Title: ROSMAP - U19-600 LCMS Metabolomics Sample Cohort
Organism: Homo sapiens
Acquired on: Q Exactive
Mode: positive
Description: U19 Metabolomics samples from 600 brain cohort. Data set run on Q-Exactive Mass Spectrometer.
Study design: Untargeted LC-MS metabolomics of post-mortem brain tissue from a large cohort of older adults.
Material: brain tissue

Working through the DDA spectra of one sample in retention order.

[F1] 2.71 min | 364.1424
	Masse 76.022, Int. 30.3 [C2H6NS+]
	Masse 105.070, Int. 11.6 [C8H9+]
	Masse 107.086, Int. 16.8 [C8H11+]
	Masse 122.027, Int. 100.0 [C3H8NO2S+]
	Masse 125.096, Int. 24.0 [C8H13O+]
	Masse 133.101, Int. 14.7 [C10H13+]
	Masse 137.046, Int. 45.7 [C4H9O5+]
	Masse 143.107, Int. 16.5 [C8H15O2+]
	Masse 152.057, Int. 41.8 [C4H10NO5+]
	Masse 156.011, Int. 15.7 [C6H6NO2S+]
	Masse 161.096, Int. 22.5 [C11H13O+]
	Masse 189.091, Int. 22.6 [C12H13O2+]
	Masse 202.017, Int. 29.3 [C7H8NO4S+]
	Masse 207.101, Int. 18.7 [C12H15O3+]
	Masse 225.112, Int. 56.5 [C12H17O4+]
	Masse 226.115, Int. 10.7
	Masse 229.089, Int. 51.7 [C11H17O3S+]
	Masse 243.122, Int. 12.3 [C12H19O5+]
	Masse 257.085, Int. 10.7 [C12H17O4S+]
	Masse 282.116, Int. 42.7 [C14H20NO3S+]
	Masse 328.121, Int. 28.3
	Masse 364.142, Int. 29.9 [precursor]
Likely formula C15H25NO7S ([M+H]+, ion C15H26NO7S+). Class: Carboxylic acids and derivatives. Confidence 0.94.

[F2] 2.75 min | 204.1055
	Masse 55.055, Int. 16.0 [C4H7+]
	Masse 58.996, Int. 17.6 [C2H3S+]
	Masse 60.045, Int. 8.2 [C2H6NO+]
	Masse 73.011, Int. 9.0 [C3H5S+]
	Masse 76.022, Int. 8.8 [C2H6NS+]
	Masse 81.071, Int. 61.1 [C6H9+]
	Masse 86.990, Int. 8.5 [C3H3OS+]
	Masse 100.113, Int. 82.8 [C6H14N+]
	Masse 105.001, Int. 10.7 [C3H5O2S+]
	Masse 109.065, Int. 22.1 [C7H9O+]
	Masse 115.058, Int. 24.3 [C6H11S+]
	Masse 116.053, Int. 10.7 [C5H10NS+]
	Masse 123.081, Int. 7.4 [C8H11O+]
	Masse 128.951, Int. 12.7
	Masse 133.101, Int. 6.9
	Masse 146.961, Int. 7.0
	Masse 158.100, Int. 29.0 [C8H16NS+]
	Masse 163.940, Int. 6.9
	Masse 169.086, Int. 12.7
	Masse 187.079, Int. 100.0 [C9H15O2S+]
	Masse 188.082, Int. 9.3
	Masse 204.105, Int. 60.5 [precursor]
Likely formula C9H17NO2S ([M+H]+, ion C9H18NO2S+). Class: Carboxylic acids and derivatives. Confidence 0.96.
Chance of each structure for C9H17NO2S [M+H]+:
2-pentyl-1,3-thiazolidine-4-carboxylic acid, CCCCCC1NC(C(=O)O)CS1 27%
2-pentan-2-yl-1,3-thiazolidine-4-carboxylic acid, CCCC(C)C1NC(C(=O)O)CS1 12%
CC(C)CCC1NC(C(=O)O)CS1 (in silico) 4%
CCC(C)CC1NC(C(=O)O)CS1 (in silico) 3%
other 54%

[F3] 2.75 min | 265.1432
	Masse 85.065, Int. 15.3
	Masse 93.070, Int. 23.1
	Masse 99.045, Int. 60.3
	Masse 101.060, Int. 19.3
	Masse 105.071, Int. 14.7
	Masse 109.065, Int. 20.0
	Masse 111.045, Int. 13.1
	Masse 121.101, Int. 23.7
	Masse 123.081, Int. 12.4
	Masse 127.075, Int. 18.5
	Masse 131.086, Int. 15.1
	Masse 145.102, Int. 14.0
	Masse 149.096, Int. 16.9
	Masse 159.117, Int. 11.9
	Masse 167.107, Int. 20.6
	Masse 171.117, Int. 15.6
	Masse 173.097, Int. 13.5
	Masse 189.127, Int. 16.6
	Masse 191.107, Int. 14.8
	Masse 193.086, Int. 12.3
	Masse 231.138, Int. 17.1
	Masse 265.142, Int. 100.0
No confident match or formula.

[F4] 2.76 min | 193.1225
	Masse 79.055, Int. 13.9 [C6H7+]
	Masse 89.060, Int. 19.3
	Masse 93.070, Int. 31.0 [C7H9+]
	Masse 107.086, Int. 25.9 [C8H11+]
	Masse 107.960, Int. 26.1
	Masse 109.065, Int. 13.8 [C7H9O+]
	Masse 130.017, Int. 11.7
	Masse 131.086, Int. 14.7 [C10H11+]
	Masse 133.101, Int. 40.6 [C10H13+]
	Masse 135.044, Int. 41.7 [C8H7O2+]
	Masse 135.081, Int. 100.0 [C9H11O+]
	Masse 136.084, Int. 13.4
	Masse 147.117, Int. 15.7 [C11H15+]
	Masse 149.060, Int. 20.4 [C9H9O2+]
	Masse 149.097, Int. 18.2 [C10H13O+]
	Masse 151.112, Int. 12.8 [C10H15O+]
	Masse 170.973, Int. 23.6
	Masse 175.112, Int. 15.5 [C12H15O+]
	Masse 177.055, Int. 12.9
	Masse 177.092, Int. 14.8 [C11H13O2+]
	Masse 188.925, Int. 29.2
	Masse 193.123, Int. 18.8 [precursor]
The ion is C12H17O2+. Confidence 1.00.

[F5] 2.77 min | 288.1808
	Masse 70.066, Int. 14.2 [C4H8N+]
	Masse 81.070, Int. 14.9 [C6H9+]
	Masse 95.050, Int. 16.4 [C6H7O+]
	Masse 97.065, Int. 12.5 [C6H9O+]
	Masse 99.044, Int. 35.2 [C5H7O2+]
	Masse 101.060, Int. 18.8 [C5H9O2+]
	Masse 109.102, Int. 11.4 [C8H13+]
	Masse 113.060, Int. 13.9 [C6H9O2+]
	Masse 120.081, Int. 19.5 [C8H10N+]
	Masse 121.102, Int. 13.4 [C9H13+]
	Masse 123.081, Int. 31.4 [C8H11O+]
	Masse 125.096, Int. 16.1 [C8H13O+]
	Masse 133.101, Int. 17.9 [C10H13+]
	Masse 141.091, Int. 28.2 [C8H13O2+]
	Masse 151.112, Int. 21.3 [C10H15O+]
	Masse 167.107, Int. 18.8 [C10H15O2+]
	Masse 191.143, Int. 12.1 [C13H19O+]
	Masse 207.138, Int. 33.3 [C13H19O2+]
	Masse 209.154, Int. 100.0 [C13H21O2+]
	Masse 225.148, Int. 23.5 [C13H21O3+]
	Masse 227.164, Int. 57.3 [C13H23O3+]
	Masse 253.143, Int. 12.0 [C14H21O4+]
The ion is C14H26NO5+. Confidence 0.97.

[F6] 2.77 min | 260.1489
	Masse 71.050, Int. 5.8 [C4H7O+]
	Masse 95.086, Int. 5.8 [C7H11+]
	Masse 97.102, Int. 5.5 [C7H13+]
	Masse 98.985, Int. 6.6
	Masse 107.086, Int. 15.3 [C8H11+]
	Masse 109.029, Int. 5.4 [C6H5O2+]
	Masse 123.081, Int. 7.0 [C8H11O+]
	Masse 125.096, Int. 37.1 [C8H13O+]
	Masse 137.096, Int. 6.5 [C9H13O+]
	Masse 139.112, Int. 10.6 [C9H15O+]
	Masse 143.107, Int. 100.0 [C8H15O2+]
	Masse 144.110, Int. 9.7
	Masse 161.096, Int. 11.8 [C11H13O+]
	Masse 179.107, Int. 34.5 [C11H15O2+]
	Masse 183.102, Int. 10.8 [C10H15O3+]
	Masse 189.091, Int. 13.3 [C12H13O2+]
	Masse 207.102, Int. 51.4 [C12H15O3+]
	Masse 207.138, Int. 13.8
	Masse 208.105, Int. 9.9
	Masse 225.112, Int. 35.8 [C12H17O4+]
	Masse 226.115, Int. 6.6
	Masse 243.123, Int. 23.6 [C12H19O5+]
Likely formula C12H18O5 ([M+NH4]+, ion C12H22NO5+). Confidence 0.97.

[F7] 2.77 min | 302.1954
	Masse 74.097, Int. 11.3
	Masse 83.050, Int. 23.3 [C5H7O+]
	Masse 85.029, Int. 6.3 [C4H5O2+]
	Masse 95.086, Int. 6.6 [C7H11+]
	Masse 97.065, Int. 6.0 [C6H9O+]
	Masse 99.045, Int. 34.9 [C5H7O2+]
	Masse 99.081, Int. 6.1 [C6H11O+]
	Masse 101.060, Int. 18.8 [C5H9O2+]
	Masse 109.065, Int. 10.6 [C7H9O+]
	Masse 109.101, Int. 6.8 [C8H13+]
	Masse 127.075, Int. 100.0 [C7H11O2+]
	Masse 128.079, Int. 6.4
	Masse 141.091, Int. 6.3 [C8H13O2+]
	Masse 153.091, Int. 6.3 [C9H13O2+]
	Masse 167.107, Int. 19.4 [C10H15O2+]
	Masse 171.076, Int. 12.5
	Masse 173.096, Int. 6.8 [C12H13O+]
	Masse 189.128, Int. 11.6 [C13H17O+]
	Masse 191.106, Int. 9.9 [C12H15O2+]
	Masse 231.138, Int. 14.2 [C15H19O2+]
	Masse 249.149, Int. 16.2 [C15H21O3+]
	Masse 267.159, Int. 12.7
Likely formula C15H24O5 ([M+NH4]+, ion C15H28NO5+). Confidence 0.96.
Chance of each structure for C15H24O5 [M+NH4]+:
14-hydroxypentadecane-2,5,8,11-tetrone, CC(=O)CCC(=O)CCC(=O)CCC(=O)CCC(C)O 15%
other 85%

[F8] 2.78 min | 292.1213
	Masse 71.086, Int. 16.6 [C5H11+]
	Masse 76.022, Int. 10.5 [C2H6NS+]
	Masse 79.055, Int. 6.3 [C6H7+]
	Masse 93.070, Int. 6.9 [C7H9+]
	Masse 99.044, Int. 14.3 [C5H7O2+]
	Masse 99.081, Int. 26.7 [C6H11O+]
	Masse 105.001, Int. 6.6 [C3H5O2S+]
	Masse 107.086, Int. 24.4 [C8H11+]
	Masse 111.044, Int. 6.1 [C6H7O2+]
	Masse 117.070, Int. 7.3 [C9H9+]
	Masse 122.027, Int. 100.0 [C3H8NO2S+]
	Masse 125.096, Int. 5.5 [C8H13O+]
	Masse 132.011, Int. 13.0 [C4H6NO2S+]
	Masse 135.080, Int. 28.0 [C9H11O+]
	Masse 153.091, Int. 22.4 [C9H13O2+]
	Masse 171.102, Int. 38.1 [C9H15O3+]
	Masse 175.079, Int. 4.6 [C8H15O2S+]
	Masse 203.074, Int. 48.5 [C9H15O3S+]
	Masse 204.077, Int. 5.6
	Masse 228.105, Int. 9.5 [C11H18NO2S+]
	Masse 274.111, Int. 21.9
	Masse 292.121, Int. 16.7 [precursor]
Likely formula C12H21NO5S ([M+H]+, ion C12H22NO5S+). Class: Carboxylic acids and derivatives. Confidence 0.99.

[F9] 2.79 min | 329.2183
	Masse 60.056, Int. 6.7
	Masse 70.066, Int. 16.7 [C4H8N+]
	Masse 93.070, Int. 4.9 [C7H9+]
	Masse 95.086, Int. 14.5 [C7H11+]
	Masse 99.045, Int. 11.9 [C5H7O2+]
	Masse 109.102, Int. 6.2 [C8H13+]
	Masse 112.087, Int. 9.6 [C5H10N3+]
	Masse 116.071, Int. 9.9 [C5H10NO2+]
	Masse 119.086, Int. 7.8 [C9H11+]
	Masse 127.076, Int. 23.4 [C7H11O2+]
	Masse 135.081, Int. 5.5 [C9H11O+]
	Masse 137.096, Int. 10.4 [C9H13O+]
	Masse 151.076, Int. 7.1 [C9H11O2+]
	Masse 155.107, Int. 38.4 [C9H15O2+]
	Masse 158.093, Int. 24.6 [C6H12N3O2+]
	Masse 175.119, Int. 32.2 [C6H15N4O2+]
	Masse 209.118, Int. 10.3 [C12H17O3+]
	Masse 231.138, Int. 5.7 [C13H17N3O+•]
	Masse 249.148, Int. 5.4 [C13H19N3O2+•]
	Masse 251.175, Int. 4.8 [C14H23N2O2+]
	Masse 267.159, Int. 8.1
	Masse 329.218, Int. 100.0 [precursor]
Likely formula C15H28N4O4 ([M+H]+, ion C15H29N4O4+). Class: Carboxylic acids and derivatives. Confidence 0.93.

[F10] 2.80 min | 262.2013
	Masse 71.050, Int. 10.7 [C4H7O+]
	Masse 85.065, Int. 6.9 [C5H9O+]
	Masse 99.044, Int. 9.5 [C5H7O2+]
	Masse 99.081, Int. 12.7 [C6H11O+]
	Masse 109.102, Int. 100.0 [C8H13+]
	Masse 110.105, Int. 9.0
	Masse 121.101, Int. 7.6 [C9H13+]
	Masse 123.081, Int. 20.7 [C8H11O+]
	Masse 127.076, Int. 10.2 [C7H11O2+]
	Masse 127.112, Int. 80.5 [C8H15O+]
	Masse 128.115, Int. 7.7
	Masse 133.101, Int. 8.8 [C10H13+]
	Masse 149.133, Int. 10.0 [C11H17+]
	Masse 151.112, Int. 34.6 [C10H15O+]
	Masse 167.143, Int. 6.2 [C11H19O+]
	Masse 169.122, Int. 10.5 [C10H17O2+]
	Masse 173.133, Int. 10.0 [C13H17+]
	Masse 191.143, Int. 20.8 [C13H19O+]
	Masse 209.154, Int. 63.7 [C13H21O2+]
	Masse 210.157, Int. 9.9
	Masse 227.164, Int. 88.3 [C13H23O3+]
	Masse 228.167, Int. 14.2
Likely formula C13H24O4 ([M+NH4]+, ion C13H28NO4+). Confidence 0.99.
Chance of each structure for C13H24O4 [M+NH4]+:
CC(=O)CCC(O)C1(C)CCC(C(C)(C)O)O1 11%
other 89%

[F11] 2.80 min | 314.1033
	Masse 69.034, Int. 6.8 [C4H5O+]
	Masse 70.066, Int. 9.8 [C4H8N+]
	Masse 74.097, Int. 8.7 [C4H12N+]
	Masse 81.034, Int. 6.1 [C5H5O+]
	Masse 99.044, Int. 5.6 [C5H7O2+]
	Masse 111.044, Int. 6.0 [C6H7O2+]
	Masse 123.081, Int. 6.5 [C8H11O+]
	Masse 125.060, Int. 6.2 [C7H9O2+]
	Masse 144.009, Int. 29.2
	Masse 149.060, Int. 17.2 [C9H9O2+]
	Masse 151.039, Int. 75.1 [C8H7O3+]
	Masse 152.043, Int. 19.8
	Masse 169.123, Int. 5.9 [C10H17O2+]
	Masse 193.084, Int. 14.7 [C9H14NaO3+]
	Masse 209.117, Int. 11.8 [C12H17O3+]
	Masse 225.056, Int. 7.6 [C9H14NaO3S+]
	Masse 245.047, Int. 33.3 [C8H14NaO5S+]
	Masse 246.051, Int. 5.6
	Masse 281.139, Int. 5.5
	Masse 296.093, Int. 36.6 [C12H19NNaO4S+]
	Masse 297.218, Int. 9.1
	Masse 314.103, Int. 100.0 [precursor]
Likely formula C12H21NO5S ([M+Na]+, ion C12H21NNaO5S+). Class: Carboxylic acids and derivatives. Confidence 0.90.

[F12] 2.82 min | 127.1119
	Masse 55.055, Int. 10.9 [C4H7+]
	Masse 67.055, Int. 35.1 [C5H7+]
	Masse 67.936, Int. 5.9
	Masse 69.071, Int. 45.2 [C5H9+]
	Masse 71.050, Int. 12.9 [C4H7O+]
	Masse 81.071, Int. 19.2 [C6H9+]
	Masse 82.014, Int. 6.2
	Masse 82.066, Int. 19.3
	Masse 83.050, Int. 11.6 [C5H7O+]
	Masse 83.086, Int. 9.6 [C6H11+]
	Masse 84.960, Int. 19.7
	Masse 85.964, Int. 7.6
	Masse 86.993, Int. 9.3
	Masse 100.025, Int. 18.4
	Masse 105.004, Int. 22.0
	Masse 109.029, Int. 12.0
	Masse 109.065, Int. 6.2
	Masse 109.102, Int. 100.0 [C8H13+]
	Masse 110.009, Int. 6.1
	Masse 110.061, Int. 6.2
	Masse 110.105, Int. 8.5
	Masse 118.035, Int. 10.6
The ion is C8H15O+. Confidence 1.00.
Chance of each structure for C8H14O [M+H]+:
sulcatone, CC(=O)CCC=C(C)C 32%
5-Octen-2-one, CCC=CCCC(C)=O 5%
5-Methyl-5-hepten-2-one, CC=C(C)CCC(C)=O 5%
other 58%

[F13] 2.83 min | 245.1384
	Masse 55.055, Int. 23.0 [C4H7+]
	Masse 57.034, Int. 12.9 [C3H5O+]
	Masse 67.055, Int. 13.9 [C5H7+]
	Masse 79.055, Int. 10.3 [C6H7+]
	Masse 81.070, Int. 10.1 [C6H9+]
	Masse 83.086, Int. 26.2 [C6H11+]
	Masse 97.102, Int. 94.2 [C7H13+]
	Masse 107.086, Int. 25.5 [C8H11+]
	Masse 109.065, Int. 7.7 [C7H9O+]
	Masse 124.087, Int. 11.8
	Masse 125.096, Int. 100.0 [C8H13O+]
	Masse 126.100, Int. 9.0
	Masse 135.080, Int. 10.7 [C9H11O+]
	Masse 143.107, Int. 7.6 [C8H15O2+]
	Masse 153.091, Int. 9.3 [C9H13O2+]
	Masse 169.086, Int. 8.2 [C9H13O3+]
	Masse 171.102, Int. 29.9 [C9H15O3+]
	Masse 189.112, Int. 62.1 [C9H17O4+]
	Masse 190.115, Int. 8.8
	Masse 211.133, Int. 12.3
	Masse 227.128, Int. 29.1 [C12H19O4+]
	Masse 245.138, Int. 64.3 [precursor]
The ion is C12H21O5+. Confidence 0.99.

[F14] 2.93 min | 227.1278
	Masse 55.055, Int. 9.9 [C4H7+]
	Masse 67.055, Int. 12.1 [C5H7+]
	Masse 79.055, Int. 9.5 [C6H7+]
	Masse 81.070, Int. 9.5 [C6H9+]
	Masse 83.086, Int. 9.5 [C6H11+]
	Masse 93.070, Int. 7.2 [C7H9+]
	Masse 97.102, Int. 36.1 [C7H13+]
	Masse 99.045, Int. 6.3 [C5H7O2+]
	Masse 107.086, Int. 15.9 [C8H11+]
	Masse 109.065, Int. 7.8 [C7H9O+]
	Masse 109.102, Int. 23.7 [C8H13+]
	Masse 123.081, Int. 12.2 [C8H11O+]
	Masse 125.096, Int. 52.3 [C8H13O+]
	Masse 127.112, Int. 6.8 [C8H15O+]
	Masse 128.951, Int. 5.7
	Masse 135.081, Int. 7.1 [C9H11O+]
	Masse 151.112, Int. 11.7 [C10H15O+]
	Masse 163.940, Int. 10.9
	Masse 171.102, Int. 12.0 [C9H15O3+]
	Masse 189.112, Int. 19.6 [C9H17O4+]
	Masse 209.154, Int. 7.7
	Masse 227.128, Int. 100.0 [precursor]
The ion is C12H19O4+. Confidence 1.00.

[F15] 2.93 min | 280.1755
	Masse 55.055, Int. 6.2 [C4H7+]
	Masse 67.055, Int. 4.4 [C5H7+]
	Masse 83.086, Int. 6.9 [C6H11+]
	Masse 97.102, Int. 32.4 [C7H13+]
	Masse 107.086, Int. 7.8 [C8H11+]
	Masse 113.060, Int. 9.7 [C6H9O2+]
	Masse 125.096, Int. 43.1 [C8H13O+]
	Masse 126.100, Int. 4.8
	Masse 135.080, Int. 4.6 [C9H11O+]
	Masse 143.107, Int. 4.1 [C8H15O2+]
	Masse 153.091, Int. 4.3 [C9H13O2+]
	Masse 171.102, Int. 26.7 [C9H15O3+]
	Masse 189.112, Int. 53.5 [C9H17O4+]
	Masse 190.116, Int. 5.4
	Masse 227.128, Int. 100.0 [C12H19O4+]
	Masse 228.131, Int. 15.6
	Masse 245.138, Int. 87.3 [C12H21O5+]
	Masse 246.142, Int. 13.4
Likely formula C12H22O6 ([M+NH4]+, ion C12H26NO6+). Confidence 1.00.

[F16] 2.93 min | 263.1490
	Masse 55.055, Int. 19.3 [C4H7+]
	Masse 67.055, Int. 13.8 [C5H7+]
	Masse 83.086, Int. 19.5 [C6H11+]
	Masse 93.070, Int. 12.7 [C7H9+]
	Masse 97.102, Int. 63.4 [C7H13+]
	Masse 99.045, Int. 33.9 [C5H7O2+]
	Masse 107.086, Int. 19.5 [C8H11+]
	Masse 113.060, Int. 20.8 [C6H9O2+]
	Masse 120.081, Int. 21.8
	Masse 125.096, Int. 88.9 [C8H13O+]
	Masse 137.046, Int. 17.3 [C4H9O5+]
	Masse 145.065, Int. 14.1 [C10H9O+]
	Masse 164.930, Int. 12.7
	Masse 171.102, Int. 35.2 [C9H15O3+]
	Masse 173.060, Int. 53.7
	Masse 189.112, Int. 66.2 [C9H17O4+]
	Masse 190.063, Int. 13.1
	Masse 205.086, Int. 37.8
	Masse 217.086, Int. 15.5
	Masse 227.128, Int. 100.0 [C12H19O4+]
	Masse 228.131, Int. 14.6
	Masse 245.138, Int. 59.7 [C12H21O5+]
Best formula C12H22O6 as [M+H]+; not identified further.

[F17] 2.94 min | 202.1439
	Masse 71.086, Int. 12.1 [C5H11+]
	Masse 84.960, Int. 6.3
	Masse 86.061, Int. 100.0 [C4H8NO+]
	Masse 93.070, Int. 6.3 [C7H9+]
	Masse 99.081, Int. 13.8 [C6H11O+]
	Masse 104.071, Int. 18.8 [C4H10NO2+]
	Masse 109.065, Int. 22.8 [C7H9O+]
	Masse 116.975, Int. 7.6
	Masse 121.101, Int. 11.8 [C9H13+]
	Masse 123.081, Int. 8.6 [C8H11O+]
	Masse 125.096, Int. 10.5 [C8H13O+]
	Masse 127.076, Int. 7.1 [C7H11O2+]
	Masse 128.144, Int. 12.8 [C8H18N+]
	Masse 132.970, Int. 21.4
	Masse 138.128, Int. 7.2 [C9H16N+]
	Masse 139.112, Int. 8.3 [C9H15O+]
	Masse 149.096, Int. 8.3 [C10H13O+]
	Masse 160.964, Int. 11.3
	Masse 167.107, Int. 13.4 [C10H15O2+]
	Masse 169.086, Int. 17.0
	Masse 179.991, Int. 10.0
	Masse 184.134, Int. 16.7 [C10H18NO2+]
Likely formula C10H19NO3 ([M+H]+, ion C10H20NO3+). Confidence 0.94.

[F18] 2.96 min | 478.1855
	Masse 71.086, Int. 10.4 [C5H11+]
	Masse 76.022, Int. 53.0 [C2H6NS+]
	Masse 84.045, Int. 11.4 [C4H6NO+]
	Masse 93.070, Int. 11.3 [C7H9+]
	Masse 99.081, Int. 14.1 [C6H11O+]
	Masse 107.086, Int. 12.5 [C8H11+]
	Masse 116.017, Int. 13.0 [C4H6NOS+]
	Masse 130.050, Int. 14.3 [C5H8NO3+]
	Masse 135.081, Int. 21.8 [C9H11O+]
	Masse 144.012, Int. 14.6 [C5H6NO2S+]
	Masse 153.091, Int. 28.2 [C9H13O2+]
	Masse 162.022, Int. 53.9 [C5H8NO3S+]
	Masse 179.049, Int. 42.9 [C5H11N2O3S+]
	Masse 189.032, Int. 12.3
	Masse 203.074, Int. 17.6
	Masse 210.095, Int. 16.3 [C11H16NOS+]
	Masse 228.105, Int. 39.4 [C11H18NO2S+]
	Masse 233.059, Int. 9.6
	Masse 246.116, Int. 18.0 [C11H20NO3S+]
	Masse 313.121, Int. 24.1
	Masse 331.132, Int. 100.0 [C14H23N2O5S+]
	Masse 332.135, Int. 21.5
Likely formula C19H31N3O9S ([M+H]+, ion C19H32N3O9S+). Class: Carboxylic acids and derivatives. Confidence 0.97.
Chance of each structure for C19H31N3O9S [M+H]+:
CCCCCC(=O)C(CC(=O)O)SCC(NC(=O)CCC(N)C(=O)O)C(=O)NCC(=O)O (in silico) 5%
NC(CCC(=O)NC(CSC1CC(=O)OC1CCCCCO)C(=O)NCC(=O)O)C(=O)O (in silico) 4%
CCCCCC(=O)CC(SCC(NC(=O)CCC(N)C(=O)O)C(=O)NCC(=O)O)C(=O)O (in silico) 3%
other 88%

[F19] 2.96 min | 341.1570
	Masse 58.066, Int. 4.5
	Masse 83.050, Int. 5.2 [C5H7O+]
	Masse 85.065, Int. 4.5 [C5H9O+]
	Masse 91.888, Int. 5.5
	Masse 95.050, Int. 4.2 [C6H7O+]
	Masse 99.045, Int. 4.5 [C5H7O2+]
	Masse 109.065, Int. 4.7 [C7H9O+]
	Masse 111.081, Int. 4.8 [C7H11O+]
	Masse 119.086, Int. 4.2 [C9H11+]
	Masse 123.081, Int. 7.1 [C8H11O+]
	Masse 139.075, Int. 5.7 [C8H11O2+]
	Masse 155.106, Int. 4.4 [C9H15O2+]
	Masse 166.123, Int. 5.5
	Masse 181.049, Int. 14.2 [C9H9O4+]
	Masse 183.102, Int. 5.2 [C10H15O3+]
	Masse 191.034, Int. 5.3
	Masse 191.106, Int. 4.4 [C12H15O2+]
	Masse 193.085, Int. 4.2 [C9H14NaO3+]
	Masse 212.038, Int. 13.7
	Masse 275.853, Int. 4.3
	Masse 287.268, Int. 4.2
	Masse 341.157, Int. 100.0 [precursor]
Likely formula C15H26O7 ([M+Na]+, ion C15H26NaO7+). This ion alone may not settle the call. Confidence 0.92.

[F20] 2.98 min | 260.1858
	Masse 71.050, Int. 9.9 [C4H7O+]
	Masse 81.071, Int. 4.4 [C6H9+]
	Masse 98.985, Int. 4.9
	Masse 99.045, Int. 12.1 [C5H7O2+]
	Masse 107.086, Int. 4.0 [C8H11+]
	Masse 109.029, Int. 5.2 [C6H5O2+]
	Masse 127.076, Int. 5.3 [C7H11O2+]
	Masse 137.096, Int. 28.6 [C9H13O+]
	Masse 149.096, Int. 8.0 [C10H13O+]
	Masse 158.100, Int. 4.7
	Masse 165.128, Int. 5.2 [C11H17O+]
	Masse 189.127, Int. 11.4 [C13H17O+]
	Masse 197.117, Int. 4.9 [C11H17O3+]
	Masse 207.138, Int. 100.0 [C13H19O2+]
	Masse 208.141, Int. 12.8
	Masse 225.149, Int. 58.6 [C13H21O3+]
	Masse 226.152, Int. 8.0
Likely formula C13H22O4 ([M+NH4]+, ion C13H26NO4+). Confidence 0.98.

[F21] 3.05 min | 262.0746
	Masse 170.081, Int. 100.0 [C8H12NO3+]
	Masse 171.085, Int. 10.1
	Masse 174.058, Int. 18.2 [C7H12NO2S+]
	Masse 175.030, Int. 4.3
	Masse 202.053, Int. 22.8 [C8H12NO3S+]
	Masse 216.069, Int. 36.7 [C9H14NO3S+]
	Masse 217.073, Int. 4.3
	Masse 262.074, Int. 16.9 [precursor]
The ion is C10H16NO5S+. Class: Carboxylic acids and derivatives. Confidence 0.97.
Chance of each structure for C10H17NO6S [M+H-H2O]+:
O=C(O)CCCC(NC(CCS)C(=O)O)C(=O)O 6%
CSCCC(NC(CCC(=O)O)C(=O)O)C(=O)O 4%
other 90%

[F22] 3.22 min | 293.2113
	Masse 81.070, Int. 43.0 [C6H9+]
	Masse 93.070, Int. 40.2 [C7H9+]
	Masse 95.086, Int. 44.7 [C7H11+]
	Masse 99.044, Int. 81.6 [C5H7O2+]
	Masse 107.086, Int. 61.1 [C8H11+]
	Masse 109.065, Int. 28.5 [C7H9O+]
	Masse 109.102, Int. 52.3 [C8H13+]
	Masse 119.086, Int. 39.6 [C9H11+]
	Masse 121.101, Int. 40.3 [C9H13+]
	Masse 123.081, Int. 100.0 [C8H11O+]
	Masse 125.096, Int. 28.0 [C8H13O+]
	Masse 133.101, Int. 29.1 [C10H13+]
	Masse 135.081, Int. 35.4 [C9H11O+]
	Masse 135.117, Int. 27.1 [C10H15+]
	Masse 137.096, Int. 27.5 [C9H13O+]
	Masse 139.112, Int. 39.3 [C9H15O+]
	Masse 147.117, Int. 39.7 [C11H15+]
	Masse 149.096, Int. 33.6 [C10H13O+]
	Masse 165.128, Int. 28.6 [C11H17O+]
	Masse 203.128, Int. 37.1
	Masse 241.143, Int. 58.7
	Masse 259.154, Int. 51.8
The ion is C18H29O3+. Confidence 1.00.

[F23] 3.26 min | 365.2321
	Masse 81.071, Int. 9.1 [C6H9+]
	Masse 97.065, Int. 15.2 [C6H9O+]
	Masse 99.045, Int. 8.5 [C5H7O2+]
	Masse 109.065, Int. 11.8 [C7H9O+]
	Masse 121.065, Int. 55.8 [C8H9O+]
	Masse 123.081, Int. 15.5 [C8H11O+]
	Masse 135.081, Int. 9.3 [C9H11O+]
	Masse 147.117, Int. 27.1 [C11H15+]
	Masse 149.133, Int. 18.5 [C11H17+]
	Masse 161.133, Int. 8.4 [C12H17+]
	Masse 169.102, Int. 8.3 [C13H13+]
	Masse 171.117, Int. 7.6 [C13H15+]
	Masse 173.133, Int. 14.8 [C13H17+]
	Masse 185.133, Int. 20.2 [C14H17+]
	Masse 194.115, Int. 56.4
	Masse 195.119, Int. 12.5
	Masse 251.180, Int. 7.7 [C19H23+]
	Masse 269.190, Int. 100.0 [C19H25O+]
	Masse 270.194, Int. 20.3
	Masse 293.191, Int. 13.7 [C21H25O+]
	Masse 329.212, Int. 12.8 [C21H29O3+]
	Masse 365.231, Int. 60.3 [precursor]
Likely formula C21H32O5 ([M+H]+, ion C21H33O5+). Class: Steroids and steroid derivatives. Confidence 0.93.
Chance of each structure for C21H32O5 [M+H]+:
20alpha-Dihydrocortisol, CC12CCC(=O)C=C1CCC1C2C(O)CC2(C)C1CCC2(O)C(O)CO 46%
CC12C(=CC(=O)CC1O)CCC1C2CCC2(C)C1CCC2(O)C(O)CO 8%
other 46%

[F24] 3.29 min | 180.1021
	Masse 70.942, Int. 6.3
	Masse 91.888, Int. 11.4
	Masse 93.070, Int. 8.3 [C7H9+]
	Masse 99.045, Int. 24.9 [C5H7O2+]
	Masse 107.086, Int. 5.0 [C8H11+]
	Masse 111.969, Int. 77.6
	Masse 112.967, Int. 25.8
	Masse 121.101, Int. 7.0 [C9H13+]
	Masse 123.044, Int. 5.0 [C7H7O2+]
	Masse 123.081, Int. 36.1 [C8H11O+]
	Masse 129.979, Int. 14.3
	Masse 130.978, Int. 6.1
	Masse 134.097, Int. 94.5 [C9H12N+]
	Masse 135.100, Int. 6.8
	Masse 139.963, Int. 18.1
	Masse 140.962, Int. 10.8
	Masse 157.974, Int. 14.4
	Masse 158.972, Int. 6.5
	Masse 162.091, Int. 66.0 [C10H12NO+]
	Masse 163.075, Int. 12.7 [C10H11O2+]
	Masse 163.095, Int. 8.8
	Masse 180.102, Int. 100.0 [precursor]
Likely formula C10H13NO2 ([M+H]+, ion C10H14NO2+). Confidence 0.94.

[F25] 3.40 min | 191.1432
	Masse 107.086, Int. 9.9 [C8H11+]
	Masse 109.102, Int. 5.3 [C8H13+]
	Masse 121.101, Int. 7.7 [C9H13+]
	Masse 128.019, Int. 12.7
	Masse 133.101, Int. 100.0 [C10H13+]
	Masse 134.105, Int. 12.5
	Masse 137.096, Int. 17.9 [C9H13O+]
	Masse 149.133, Int. 11.8 [C11H17+]
	Masse 173.133, Int. 6.2 [C13H17+]
	Masse 191.143, Int. 6.4 [precursor]
The ion is C13H19O+. Confidence 1.00.
